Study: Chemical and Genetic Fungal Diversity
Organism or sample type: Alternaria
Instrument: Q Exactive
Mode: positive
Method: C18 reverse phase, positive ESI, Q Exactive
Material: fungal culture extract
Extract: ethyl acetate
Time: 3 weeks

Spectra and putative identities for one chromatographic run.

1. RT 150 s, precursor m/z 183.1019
183.102: 100 [C10H15O3+ precursor]
123.044: 11 [C7H7O2+ loss of C3H8O]
165.091: 10 [C10H13O2+ loss of H2O]
111.044: 9 [C6H7O2+ loss of C4H8O]
113.964: 4
95.049: 3 [C6H7O+ loss of C4H8O2]
123.080: 3 [C8H11O+ loss of C2H4O2]
125.060: 3 [C7H9O2+ loss of C3H6O]
93.070: 3 [C7H9+ loss of C3H6O3]
55.055: 3 [C4H7+]
119.086: 2 [C9H11+ loss of CH2O2 + H2O]
67.054: 2 [C5H7+]
95.086: 2 [C7H11+ loss of C3H4O3]
137.096: 2 [C9H13O+ loss of CH2O2]
The ion is C10H15O3+. (p = 1.00)

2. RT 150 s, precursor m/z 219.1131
160.076: 100 [C10H10NO+ loss of C2H5NO]
159.092: 74 [C10H11N2+ loss of C2H4O2]
177.103: 45 [C10H13N2O+ loss of C2H2O]
201.103: 29 [C12H13N2O+ loss of H2O]
219.115: 28 [C12H15N2O2+ precursor]
80.026: 22
123.117: 11
151.073: 9
139.073: 8
84.044: 5
119.086: 5
132.081: 4 [C9H10N+ loss of C3H5NO2]
81.070: 4
57.070: 4 [C4H9+]
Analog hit: C5:0 Serotonin | CCCCC(=O)NCCc1c[nH]c2ccc(O)cc12 | [M+H]+ | delta -42.0470 | -C3H6. (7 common, 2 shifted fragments) Likely C12H14N2O2, observed as [M+H]+. The formula is firmer than the structure.

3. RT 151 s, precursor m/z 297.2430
279.232: 100 [C18H31O2+ loss of H2O]
249.107: 84
256.264: 71
95.086: 63 [C7H11+]
81.070: 63 [C6H9+]
71.086: 59 [C5H11+]
139.075: 57 [C8H11O2+]
99.081: 56 [C6H11O+]
266.049: 51
216.123: 42
173.055: 41
109.101: 38 [C8H13+]
237.108: 34
67.054: 33 [C5H7+]
The ion is C18H33O3+. (p = 1.00)

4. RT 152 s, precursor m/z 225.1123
183.102: 100 [C10H15O3+ loss of C2H2O]
135.044: 65 [C8H7O2+ loss of C4H10O2]
123.044: 42 [C7H7O2+]
163.073: 20
165.091: 18 [C10H13O2+ loss of C2H4O2]
133.065: 17 [C9H9O+ loss of C3H8O3]
184.105: 17
161.096: 12 [C11H13O+ loss of CH2O2 + H2O]
189.090: 10
171.081: 9 [C12H11O+ loss of 3 H2O]
147.081: 9 [C10H11O+ loss of C2H6O3]
207.114: 7
119.086: 6 [C9H11+]
125.071: 6
C12H17O4+; most likely C12H16O4 as [M+H]+. No structure assigned. (p = 0.96)

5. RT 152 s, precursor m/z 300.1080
120.044: 100 [C7H6NO+]
138.055: 95 [C7H8NO2+]
85.028: 56 [C4H5O2+]
198.055: 32 [C12H8NO2+]
264.087: 24 [C13H14NO5+ loss of 2 H2O]
145.050: 17 [C6H9O4+]
127.039: 17 [C6H7O3+]
162.055: 12 [C9H8NO2+]
69.034: 10 [C4H5O+]
97.028: 9 [C5H5O2+]
180.066: 8 [C9H10NO3+]
246.076: 7 [C13H12NO4+ loss of 3 H2O]
216.066: 6 [C12H10NO3+ loss of CH8O4]
228.066: 6 [C13H10NO3+ loss of H8O4]
C13H18NO7+; most likely C13H17NO7 as [M+H]+. No structure assigned. (p = 1.00).
Ranked candidates for C13H17NO7 [M+H]+: 0.36 O=C(O)c1ccccc1NC1OC(CO)C(O)C(O)C1O; 0.05 anthraniloyl-O-glucose, Nc1ccccc1C(=O)OC1OC(CO)C(O)C(O)C1O; 0.59 other

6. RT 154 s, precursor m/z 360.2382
360.238: 100 [C18H34NO6+ precursor]
146.118: 58 [C7H16NO2+]
260.150: 29 [C12H22NO5+]
123.117: 18
102.091: 17 [C5H12NO+]
220.118: 15 [C9H18NO5+]
159.065: 8 [C7H11O4+]
106.086: 7 [C4H12NO2+]
81.070: 5 [C6H9+]
115.039: 5 [C5H7O3+]
84.081: 4 [C5H10N+]
147.121: 3
261.153: 2
172.133: 2 [C9H18NO2+]
C18H34NO6+; most likely C18H33NO6 as [M+H]+. No structure assigned. Likely class: Fatty Acyls. (p = 0.99).
Ranked candidates for C18H33NO6 [M+H]+: 0.13 COC(=O)CCC(=O)OCCOCCN1C(C)(C)CC(O)CC1(C)C (in silico); 0.07 COC(=O)CCC(=O)OC1CC(C)(C)N(OCC(C)(C)O)C(C)(C)C1; 0.80 other

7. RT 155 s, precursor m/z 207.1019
135.044: 100 [C8H7O2+ loss of C4H8O]
161.096: 39 [C11H13O+ loss of CH2O2]
133.065: 31 [C9H9O+ loss of C3H6O2]
147.081: 16 [C10H11O+ loss of C2H4O2]
84.960: 14
189.091: 13 [C12H13O2+ loss of H2O]
171.081: 11 [C12H11O+ loss of 2 H2O]
145.065: 11 [C10H9O+ loss of C2H6O2]
207.102: 11 [C12H15O3+ precursor]
143.997: 8
107.049: 6 [C7H7O+]
143.086: 5 [C11H11+ loss of CH2O2 + H2O]
136.048: 5
121.065: 5 [C8H9O+ loss of C4H6O2]
The ion is C12H15O3+. (p = 0.99)

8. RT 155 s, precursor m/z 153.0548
125.060: 100 [C7H9O2+ loss of CO]
111.044: 81 [C6H7O2+ loss of C2H2O]
79.054: 66 [C6H7+ loss of C2H2O3]
107.049: 54 [C7H7O+ loss of CH2O2]
153.055: 48 [C8H9O3+ precursor]
110.060: 44
97.065: 27 [C6H9O+ loss of C2O2]
83.049: 21 [C5H7O+ loss of C3H2O2]
135.044: 18 [C8H7O2+ loss of H2O]
136.039: 17
93.034: 16 [C6H5O+ loss of C2H4O2]
107.086: 16
93.070: 13
111.055: 12
The ion is C8H9O3+. (p = 1.00)

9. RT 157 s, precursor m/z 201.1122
183.102: 100 [C10H15O3+ loss of H2O]
165.091: 51 [C10H13O2+ loss of 2 H2O]
113.023: 50 [C5H5O3+ loss of C5H12O]
159.092: 28
137.096: 22 [C9H13O+ loss of CH2O2 + H2O]
119.086: 22 [C9H11+ loss of CH6O4]
174.004: 19
69.070: 17 [C5H9+]
147.081: 17 [C10H11O+ loss of 3 H2O]
85.029: 16 [C4H5O2+]
93.070: 14 [C7H9+]
95.086: 14 [C7H11+]
79.054: 13 [C6H7+]
157.058: 13
The ion is C10H17O4+. (p = 1.00)

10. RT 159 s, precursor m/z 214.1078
172.097: 100 [C8H14NO3+ loss of C2H2O]
214.107: 24 [C10H16NO4+ precursor]
86.096: 10 [C5H12N+]
151.073: 10
57.070: 9 [C4H9+]
85.065: 7 [C5H9O+]
139.073: 7
149.941: 5
173.100: 4
167.082: 4
135.044: 3
81.070: 3
95.086: 3
154.086: 3
C10H16NO4+; most likely C10H15NO4 as [M+H]+. No structure assigned. (p = 0.78)

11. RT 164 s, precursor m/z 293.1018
257.081: 100 [C15H13O4+ loss of 2 H2O]
275.092: 39 [C15H15O5+ loss of H2O]
229.086: 21 [C14H13O3+ loss of CH2O2 + H2O]
171.126: 14
123.117: 9
201.091: 8 [C13H13O2+ loss of C2H4O4]
258.085: 8
202.048: 7
293.105: 7 [C15H17O6+ precursor]
202.108: 7
239.071: 6 [C15H11O3+ loss of 3 H2O]
213.091: 5 [C14H13O2+ loss of CH4O4]
58.065: 5
231.102: 5 [C14H15O3+ loss of CH2O3]
C15H16O6, [M+H]+: Altenuene or an isomer (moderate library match). COc1cc(O)c2c(c1)C1=CC(O)C(O)CC1(C)OC2=O. Belongs to Benzopyrans.

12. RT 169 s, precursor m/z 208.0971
120.081: 100 [C8H10N+ phenylalanine immonium]
166.086: 38 [C9H12NO2+ loss of C2H2O]
162.091: 19 [C10H12NO+ loss of CH2O2]
121.084: 5
167.090: 2
149.060: 2 [C9H9O2+ (*C(Cc1ccccc1)C(=O)O)]
95.086: 2
131.049: 1 [C9H7O+ loss of C2H7NO2]
208.097: 1 [C11H14NO3+ precursor]
163.095: 1
135.044: 1
123.081: 1
Level 2: N-acetylphenylalanine | C11H13NO3 | [M+H]+ | CC(=O)NC(Cc1ccccc1)C(=O)O

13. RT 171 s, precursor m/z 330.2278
116.107: 100 [C6H14NO+]
330.228: 66 [C17H32NO5+ precursor]
123.117: 27
76.076: 10 [C3H10NO+]
81.070: 6 [C6H9+]
111.044: 6 [C6H7O2+]
115.039: 5 [C5H7O3+]
84.081: 4 [C5H10N+]
142.123: 4 [C8H16NO+]
181.033: 4
117.110: 4
153.055: 2
172.037: 2
93.034: 2
C17H32NO5+; most likely C17H31NO5 as [M+H]+. No structure assigned. (p = 0.96).
Ranked candidates for C17H31NO5 [M+H]+: 0.09 COCCN1C(C)(C)CC(OC(=O)CCCC(=O)O)CC1(C)C (in silico); 0.06 COCCN1C(C)(C)CC(OC(=O)CCC(=O)OC)CC1(C)C (in silico); 0.85 other

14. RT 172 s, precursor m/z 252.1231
177.055: 100 [C10H9O3+ loss of C3H9NO]
235.060: 43
252.123: 17 [C13H18NO4+ precursor]
151.039: 15 [C8H7O3+]
145.029: 14
235.108: 7
178.058: 6
211.144: 6
193.050: 5 [C10H9O4+ loss of C3H9N]
123.117: 5
161.060: 4
81.070: 4
216.066: 4
58.065: 4
The ion is C13H18NO4+. Likely class: Cinnamic acids and derivatives. (p = 0.97)

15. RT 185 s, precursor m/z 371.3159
147.065: 100 [C6H11O4+]
129.055: 76 [C6H9O3+]
111.044: 41 [C6H7O2+]
101.060: 40 [C5H9O2+]
261.107: 28
71.086: 24 [C5H11+]
57.070: 19 [C4H9+]
181.097: 19
309.129: 11
143.094: 10
249.107: 8
217.082: 8
279.118: 7
323.145: 6
Level 3: C22H42O4 | [M+H]+ | Di(2-ethylhexyl) adipate or isomer | CCCCC(CC)COC(=O)CCCCC(=O)OCC(CC)CCCC

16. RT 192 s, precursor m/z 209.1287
209.129: 100 [C11H17N2O2+ precursor]
163.123: 55 [C10H15N2+ loss of CH2O2]
191.119: 36 [C11H15N2O+ loss of H2O]
137.107: 13 [C8H13N2+ loss of C3H4O2]
149.096: 7 [C10H13O+ loss of CH4N2O]
131.086: 4 [C10H11+ loss of CH6N2O2]
148.075: 4 [C9H10NO+ loss of C2H7NO]
107.086: 4 [C8H11+]
133.101: 4
151.039: 3
121.101: 3
167.070: 3
123.091: 3 [C7H11N2+ loss of C4H6O2]
191.070: 3
The ion is C11H17N2O2+. (p = 0.98)

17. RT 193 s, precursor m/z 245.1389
125.096: 100 [C8H13O+]
189.112: 98 [C9H17O4+ loss of C3H4O]
245.139: 96 [C12H21O5+ precursor]
97.101: 73 [C7H13+]
83.086: 21 [C6H11+]
107.086: 21 [C8H11+]
227.128: 20
171.102: 16 [C9H15O3+ loss of C3H6O2]
57.034: 14 [C3H5O+]
55.055: 14 [C4H7+]
67.054: 11 [C5H7+]
135.081: 9 [C9H11O+]
81.070: 8 [C6H9+]
153.091: 8 [C9H13O2+ loss of C3H8O3]
Level 3: related to the [M+H]+ ion of Diethyl 2-methyl-3-oxosuccinate, CCOC(=O)C(=O)C(C)C(=O)OCC, with +C3H6 (+42.0470 Da). 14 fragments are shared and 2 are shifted. Likely C12H20O5, observed as [M+H]+. The link is tentative.

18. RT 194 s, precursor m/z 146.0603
118.065: 100 [C8H8N+ loss of CO]
146.060: 67 [C9H8NO+ precursor]
91.054: 6 [C7H7+ loss of C2HNO]
119.069: 6
122.019: 4
119.086: 3
123.964: 3
99.044: 2
100.112: 2
117.070: 2
100.076: 1
105.070: 1
103.054: 1
The ion is C9H8NO+. (p = 1.00)

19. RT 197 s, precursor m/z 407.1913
111.044: 100 [C6H7O2+]
189.076: 85 [C8H13O5+]
207.086: 73 [C8H15O6+]
129.055: 54 [C6H9O3+]
83.049: 38 [C5H7O+]
81.034: 35 [C5H5O+]
69.034: 28 [C4H5O+]
153.055: 22 [C8H9O3+]
289.128: 21 [C13H21O7+]
73.065: 15 [C4H9O+]
211.097: 14 [C11H15O4+]
147.065: 13 [C6H11O4+]
115.075: 13 [C6H11O2+]
85.028: 8 [C4H5O2+]
The ion is C18H31O10+. (p = 0.99)

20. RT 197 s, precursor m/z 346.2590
328.248: 100 [C18H34NO4+ loss of H2O]
346.259: 41 [C18H36NO5+ precursor]
254.212: 24 [C15H28NO2+ loss of C3H8O3]
100.112: 19 [C6H14N+]
172.133: 14 [C9H18NO2+]
329.251: 12
154.123: 7 [C9H16NO+]
310.238: 3
85.028: 3
255.215: 2
109.101: 2
81.070: 2
236.201: 2
95.086: 2
C18H36NO5+; most likely C18H35NO5 as [M+H]+. No structure assigned. (p = 0.97)

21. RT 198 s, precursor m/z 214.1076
172.097: 100 [C8H14NO3+ loss of C2H2O]
214.107: 25 [C10H16NO4+ precursor]
100.112: 12 [C6H14N+]
57.070: 9 [C4H9+]
151.073: 9
86.096: 7 [C5H12N+]
85.065: 6 [C5H9O+]
173.100: 5
195.102: 4
185.165: 4
139.073: 3
95.086: 3
81.070: 3
118.065: 3
The ion is C10H16NO4+. (p = 1.00)

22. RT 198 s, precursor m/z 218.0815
218.081: 100 [C12H12NO3+ precursor]
172.076: 52 [C11H10NO+ loss of CH2O2]
200.071: 21 [C12H10NO2+ loss of H2O]
175.075: 12 [C11H11O2+ loss of HNCO]
159.117: 5
135.044: 5 [C8H7O2+ loss of C4H5NO]
135.081: 5 [C9H11O+ loss of C3HNO2]
191.070: 5 [C11H11O3+ loss of HCN]
176.972: 5
173.079: 4
107.086: 4
201.055: 4 [C12H9O3+ loss of NH3]
173.133: 4
105.070: 4 [C8H9+]
C12H12NO3+; most likely C12H11NO3 as [M+H]+. No structure assigned. (p = 0.78)

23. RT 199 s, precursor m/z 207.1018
135.044: 100 [C8H7O2+ loss of C4H8O]
161.096: 35 [C11H13O+ loss of CH2O2]
133.065: 33 [C9H9O+ loss of C3H6O2]
175.039: 31
177.089: 28
69.034: 24 [C4H5O+]
84.960: 18
147.081: 17 [C10H11O+ loss of C2H4O2]
147.044: 17 [C9H7O2+ loss of C3H8O]
129.055: 14 [C6H9O3+ loss of C6H6]
83.049: 13 [C5H7O+]
171.080: 12 [C12H11O+ loss of 2 H2O]
189.091: 12 [C12H13O2+ loss of H2O]
119.049: 11 [C8H7O+ loss of C4H8O2]
The ion is C12H15O3+. (p = 1.00)

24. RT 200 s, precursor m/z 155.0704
155.070: 100 [C8H11O3+ precursor]
95.086: 40
113.964: 26
109.101: 21
67.054: 18 [C5H7+ loss of C3H4O3]
131.974: 17
137.023: 15
137.060: 12 [C8H9O2+ loss of H2O]
81.070: 12 [C6H9+ loss of C2H2O3]
85.028: 12 [C4H5O2+ loss of C4H6O]
95.049: 12 [C6H7O+ loss of C2H4O2]
71.086: 11 [C5H11+ loss of C3O3]
109.065: 11 [C7H9O+ loss of CH2O2]
72.937: 10
The ion is C8H11O3+. May be an in-source fragment. (p = 0.99)

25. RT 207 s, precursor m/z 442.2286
189.076: 100 [C8H13O5+]
111.044: 72 [C6H7O2+]
289.128: 48
207.086: 45 [C8H15O6+]
389.181: 36 [C18H29O9+ loss of 2 H2O + NH3]
129.055: 31 [C6H9O3+]
147.065: 22 [C6H11O4+]
69.034: 18 [C4H5O+]
211.097: 13 [C11H15O4+]
153.055: 13 [C8H9O3+]
83.049: 11 [C5H7O+]
307.139: 8 [C13H23O8+]
115.075: 6 [C6H11O2+]
171.065: 6 [C8H11O4+]
C18H36NO11+; most likely C18H32O11 as [M+NH4]+. No structure assigned. (p = 1.00)

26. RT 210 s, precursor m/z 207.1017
135.044: 100 [C8H7O2+ loss of C4H8O]
161.096: 39 [C11H13O+ loss of CH2O2]
133.065: 35 [C9H9O+ loss of C3H6O2]
149.096: 21 [C10H13O+ loss of C2H2O2]
125.096: 20 [C8H13O+ loss of C4H2O2]
147.081: 18 [C10H11O+ loss of C2H4O2]
177.089: 17
189.091: 16 [C12H13O2+ loss of H2O]
189.127: 15
171.081: 12 [C12H11O+ loss of 2 H2O]
207.102: 12 [C12H15O3+ precursor]
145.065: 10 [C10H9O+ loss of C2H6O2]
84.960: 10
123.081: 9 [C8H11O+ loss of C4H4O2]
The ion is C12H15O3+. (p = 1.00)

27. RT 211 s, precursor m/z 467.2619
467.261: 100 [C23H40NaO8+ precursor]
449.251: 11 [C23H38NaO7+ loss of H2O]
419.240: 10 [C22H36NaO6+ loss of CH4O2]
437.251: 6 [C22H38NaO7+ loss of CH2O]
335.183: 3 [C17H28NaO5+]
261.146: 2 [C14H22NaO3+]
450.255: 2
420.243: 1
438.254: 1
423.235: 1 [C21H36NaO7+ loss of C2H4O]
431.241: 1
333.203: 1 [C18H30NaO4+]
C23H40NaO8+; most likely C23H40O8 as [M+Na]+. No structure assigned. (p = 0.99)

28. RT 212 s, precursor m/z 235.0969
217.086: 100 [C13H13O3+ loss of H2O]
235.096: 49 [C13H15O4+ precursor]
175.075: 33 [C11H11O2+ loss of C2H4O2]
189.091: 31 [C12H13O2+ loss of CH2O2]
161.096: 18 [C11H13O+ loss of C2H2O3]
191.070: 18 [C11H11O3+ loss of C2H4O]
185.060: 17 [C12H9O2+ loss of CH6O2]
218.090: 9
174.068: 9
217.122: 6
129.070: 5 [C10H9+]
189.127: 4
171.117: 4
179.070: 3
C13H15O4+; most likely C13H14O4 as [M+H]+. No structure assigned. (p = 0.83)

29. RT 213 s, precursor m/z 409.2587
173.133: 100 [C13H17+]
145.101: 98 [C11H13+]
125.060: 89 [C7H9O2+]
143.070: 65 [C7H11O3+]
159.117: 59 [C12H15+]
203.143: 59 [C14H19O+]
163.112: 47 [C11H15O+]
161.133: 40 [C12H17+]
153.091: 38 [C9H13O2+]
137.096: 34 [C9H13O+]
185.133: 32 [C14H17+]
95.049: 31 [C6H7O+]
161.096: 28 [C11H13O+]
119.086: 25 [C9H11+]
The ion is C23H37O6+. (p = 1.00)

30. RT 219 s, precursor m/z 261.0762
261.076: 100 [C14H13O5+ precursor]
217.086: 63 [C13H13O3+ loss of CO2]
233.081: 30 [C13H13O4+ loss of CO]
243.065: 22 [C14H11O4+ loss of H2O]
230.081: 21
219.065: 16 [C12H11O4+ loss of C2H2O]
215.070: 12 [C13H11O3+ loss of CH2O2]
191.071: 10 [C11H11O3+ loss of C3H2O2]
205.086: 10 [C12H13O3+ loss of C2O2]
187.075: 10 [C12H11O2+ loss of C2H2O3]
55.018: 9 [C3H3O+]
177.091: 9 [C11H13O2+ loss of C3O3]
207.065: 6 [C11H11O4+ loss of C3H2O]
189.091: 4 [C12H13O2+ loss of C2O3]
C14H13O5+; most likely C14H12O5 as [M+H]+. No structure assigned. (p = 0.86).
Ranked candidates: 0.18 1-deoxyrubralactone, COc1cc(O)c2c(=O)oc3c(c2c1)C(C)CC3=O as [M+H]+; 0.07 Alternarienonic acid, COc1cc(O)c(C(=O)O)c(C2=C(C)CC(O)C2=O)c1 as [M+H-H2O]+; 0.75 other
